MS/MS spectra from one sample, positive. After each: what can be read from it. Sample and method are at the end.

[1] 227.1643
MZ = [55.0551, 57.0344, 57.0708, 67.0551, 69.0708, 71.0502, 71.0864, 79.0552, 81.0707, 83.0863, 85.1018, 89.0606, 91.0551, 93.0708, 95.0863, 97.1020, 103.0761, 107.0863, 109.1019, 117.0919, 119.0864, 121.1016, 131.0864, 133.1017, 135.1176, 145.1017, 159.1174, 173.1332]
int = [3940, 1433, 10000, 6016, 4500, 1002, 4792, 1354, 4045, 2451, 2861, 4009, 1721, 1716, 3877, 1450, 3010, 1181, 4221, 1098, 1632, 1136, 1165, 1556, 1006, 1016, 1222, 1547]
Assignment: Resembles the [M+H-H2O]+ spectrum of MG 12:0 (m/z 257.2111); the precursor differs by -C2H6. That gives C13H23O3+. The formula is firmer than the structure. Observed at 12 s.
Annotated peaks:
  55.0551: C4H7+
  57.0344: C3H5O+
  57.0708: C4H9+
  67.0551: C5H7+
  69.0708: C5H9+
  71.0502: C4H7O+
  71.0864: C5H11+
  79.0552: C6H7+
  81.0707: C6H9+
  83.0863: C6H11+
  85.1018: C6H13+
  91.0551: C7H7+
  93.0708: C7H9+
  95.0863: C7H11+
  97.1020: C7H13+
  103.0761: C5H11O2+
  107.0863: C8H11+
  109.1019: C8H13+
  117.0919: C6H13O2+
  119.0864: C9H11+
  121.1016: C9H13+
  133.1017: C10H13+
  145.1017: C11H13+
  159.1174: C12H15+
  173.1332: C13H17+

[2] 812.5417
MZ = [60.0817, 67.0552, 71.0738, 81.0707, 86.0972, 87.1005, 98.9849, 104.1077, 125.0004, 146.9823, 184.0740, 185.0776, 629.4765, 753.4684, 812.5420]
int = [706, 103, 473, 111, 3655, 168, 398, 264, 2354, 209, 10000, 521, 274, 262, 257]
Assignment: Composition C44H79NO10P+; not identified further. Observed at 196 s.
Annotated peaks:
  60.0817: C3H10N+
  86.0972: C5H12N+
  125.0004: C2H6O4P+
  184.0740: C5H15NO4P+
  812.5420: precursor

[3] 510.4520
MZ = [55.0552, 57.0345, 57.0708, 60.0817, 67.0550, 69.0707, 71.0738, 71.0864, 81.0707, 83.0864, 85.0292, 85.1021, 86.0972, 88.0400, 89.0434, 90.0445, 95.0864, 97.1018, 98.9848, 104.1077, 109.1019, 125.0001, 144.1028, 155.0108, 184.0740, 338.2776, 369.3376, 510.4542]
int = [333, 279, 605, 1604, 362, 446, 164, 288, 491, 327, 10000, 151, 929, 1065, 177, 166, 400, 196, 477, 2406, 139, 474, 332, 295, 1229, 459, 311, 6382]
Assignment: Composition C31H60NO4+; not identified further. Likely class: Fatty Acyls. Observed at 197 s.
Annotated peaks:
  57.0708: C4H9+
  60.0817: C3H10N+
  69.0707: C5H9+
  81.0707: C6H9+
  85.0292: C4H5O2+
  86.0972: C5H12N+
  88.0400: C3H6NO2+
  104.1077: C5H14NO+
  184.0740: C9H12O4+•
  510.4542: precursor

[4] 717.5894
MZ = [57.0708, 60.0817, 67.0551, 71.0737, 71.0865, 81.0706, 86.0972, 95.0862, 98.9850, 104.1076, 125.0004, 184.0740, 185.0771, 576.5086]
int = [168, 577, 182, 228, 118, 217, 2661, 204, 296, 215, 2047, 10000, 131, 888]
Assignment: Lipid: SM 35:1;O2 (C40H81N2O6P, [M+H]+). Observed at 231 s.
Annotated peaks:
  60.0817: C3H10N+
  86.0972: C5H12N+
  125.0004: C2H6O4P+
  184.0740: C5H15NO4P+

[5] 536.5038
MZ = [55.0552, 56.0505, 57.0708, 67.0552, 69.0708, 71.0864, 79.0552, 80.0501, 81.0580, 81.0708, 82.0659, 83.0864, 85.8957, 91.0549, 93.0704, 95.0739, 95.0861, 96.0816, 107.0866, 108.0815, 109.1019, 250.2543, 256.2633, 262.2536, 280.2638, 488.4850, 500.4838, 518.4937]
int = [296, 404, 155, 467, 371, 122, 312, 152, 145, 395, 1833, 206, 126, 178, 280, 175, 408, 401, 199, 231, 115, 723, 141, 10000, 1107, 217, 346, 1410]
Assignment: Ion C34H66NO3+, likely [M+H]+ of C34H65NO3; structure open. Observed at 234 s.
Annotated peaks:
  56.0505: C3H6N+
  67.0552: C5H7+
  82.0659: C5H8N+
  95.0861: C7H11+
  96.0816: C6H10N+
  250.2543: C17H32N+
  262.2536: C18H32N+

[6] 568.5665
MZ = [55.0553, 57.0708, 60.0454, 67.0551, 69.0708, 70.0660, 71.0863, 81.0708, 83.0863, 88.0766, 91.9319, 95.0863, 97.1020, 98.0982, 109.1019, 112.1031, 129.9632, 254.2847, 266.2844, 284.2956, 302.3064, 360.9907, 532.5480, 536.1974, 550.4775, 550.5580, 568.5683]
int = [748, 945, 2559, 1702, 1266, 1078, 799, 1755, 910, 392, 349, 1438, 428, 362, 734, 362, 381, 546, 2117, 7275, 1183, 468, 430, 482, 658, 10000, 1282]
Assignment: Level 3: C36H73NO3 | [M+H]+ | Cer 36:0;O2 or isomer. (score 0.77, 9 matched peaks). Observed at 267 s.
Annotated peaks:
  95.0863: C7H11+
  97.1020: C7H13+
  109.1019: C8H13+
  254.2847: C17H36N+
  284.2956: C18H38NO+
  302.3064: C18H40NO2+
  532.5480: C36H70NO+
  550.5580: C36H72NO2+
  568.5683: precursor

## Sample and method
Species: Mus musculus
Mass spectrometer: Q Exactive Plus
Sample: material: lung tissue; latitude and longitude as deposited: 35.19 N, 97.44 W; health: influenza; extract: methanol-water then dichloromethane-methanol; method: C8 reverse phase, positive polarity, ddMS2, Q Exactive Plus; treatment: influenza A virus infection
Study: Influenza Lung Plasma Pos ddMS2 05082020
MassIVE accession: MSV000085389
